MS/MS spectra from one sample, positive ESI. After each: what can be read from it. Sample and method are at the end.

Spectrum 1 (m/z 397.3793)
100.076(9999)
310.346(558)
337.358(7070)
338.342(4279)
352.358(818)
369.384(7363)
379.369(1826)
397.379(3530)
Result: Composition C24H49N2O2+; not identified further. Confidence 0.99. Eluted at 6.0 min.
Peak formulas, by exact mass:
  397.379: C24H49N2O2+ precursor
  379.369: C24H47N2O+
  369.384: C23H49N2O+
  352.358: C23H46NO+
  338.342: C22H44NO+
  337.358: C22H45N2+
  310.346: C21H44N+
  100.076: C5H10NO+

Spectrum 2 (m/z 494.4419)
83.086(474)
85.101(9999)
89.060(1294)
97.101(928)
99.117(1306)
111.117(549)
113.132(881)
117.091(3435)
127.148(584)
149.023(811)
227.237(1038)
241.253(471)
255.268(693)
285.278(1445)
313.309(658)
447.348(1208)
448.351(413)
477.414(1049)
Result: C27H60NO6+; most likely C27H56O6 as [M+NH4]+. No structure assigned. Class: Organooxygen compounds. Confidence 0.96. Eluted at 6.1 min.
Peak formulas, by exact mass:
  477.414: C27H57O6+
  255.268: C17H35O+
  241.253: C16H33O+
  227.237: C15H31O+
  127.148: C9H19+
  117.091: C6H13O2+
  113.132: C8H17+
  111.117: C8H15+
  99.117: C7H15+
  97.101: C7H13+
  85.101: C6H13+
  83.086: C6H11+
Possible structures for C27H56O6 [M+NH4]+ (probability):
  CCCCCCCCCCCCOCC(C)OCC(C)OCC(C)OCC(C)OCC(C)O (in silico) 0.20
  CCCCCCCCCCCCOC(C)COC(C)COC(C)COC(C)COC(C)CO 0.07
  other 0.73

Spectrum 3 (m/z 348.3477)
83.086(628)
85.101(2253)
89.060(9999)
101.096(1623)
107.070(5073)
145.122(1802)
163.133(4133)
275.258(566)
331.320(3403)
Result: C20H46NO3+; most likely C20H42O3 as [M+NH4]+. No structure assigned. Class: Organooxygen compounds. Confidence 0.94. Eluted at 6.1 min.
Peak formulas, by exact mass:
  331.320: C20H43O3+
  275.258: C16H35O3+
  163.133: C8H19O3+
  145.122: C8H17O2+
  107.070: C4H11O3+
  101.096: C6H13O+
  85.101: C6H13+
  83.086: C6H11+
Possible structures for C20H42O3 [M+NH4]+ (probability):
  1-[2-(2-butoxyethoxy)ethoxy]dodecane, CCCCCCCCCCCCOCCOCCOCCCC 0.44
  other 0.56

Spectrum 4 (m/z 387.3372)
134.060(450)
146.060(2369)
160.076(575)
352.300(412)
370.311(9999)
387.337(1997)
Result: C25H43N2O+; most likely C25H42N2O as [M+H]+. No structure assigned. Confidence 0.79. Eluted at 6.1 min.
Peak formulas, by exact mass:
  387.337: C25H43N2O+ precursor
  370.311: C25H40NO+
  352.300: C25H38N+
  160.076: C10H10NO+
  146.060: C9H8NO+
  134.060: C8H8NO+
Possible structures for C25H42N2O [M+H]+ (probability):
  CCCCCCCCC=CCCCCCCCCNc1ccccc1C(N)=O (in silico) 0.21
  other 0.79

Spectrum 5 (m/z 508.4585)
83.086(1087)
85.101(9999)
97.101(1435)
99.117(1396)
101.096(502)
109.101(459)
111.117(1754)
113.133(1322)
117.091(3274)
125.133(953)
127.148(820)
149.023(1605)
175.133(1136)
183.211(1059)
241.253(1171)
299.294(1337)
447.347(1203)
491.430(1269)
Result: C28H62NO6+; most likely C28H58O6 as [M+NH4]+. No structure assigned. Class: Organooxygen compounds. Confidence 0.96. Eluted at 6.1 min.
Peak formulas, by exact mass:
  491.430: C28H59O6+
  241.253: C16H33O+
  183.211: C13H27+
  175.133: C9H19O3+
  127.148: C9H19+
  125.133: C9H17+
  117.091: C6H13O2+
  113.133: C8H17+
  111.117: C8H15+
  109.101: C8H13+
  101.096: C6H13O+
  99.117: C7H15+
  97.101: C7H13+
  85.101: C6H13+
  83.086: C6H11+
Possible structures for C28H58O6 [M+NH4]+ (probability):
  CCCCCCCCCCCCCOCC(C)OCC(C)OCC(C)OCC(C)OCC(C)O (in silico) 0.17
  other 0.83

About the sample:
Organism or sample type: Amycolatopsis
Mass spectrometer: Q-Exactive
Preparation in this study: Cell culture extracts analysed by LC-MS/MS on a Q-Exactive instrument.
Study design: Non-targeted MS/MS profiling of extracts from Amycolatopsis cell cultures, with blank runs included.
Method: Q-Exactive LC-MS/MS
Material: cell culture extract
Title: Amycolatopsis Extracts
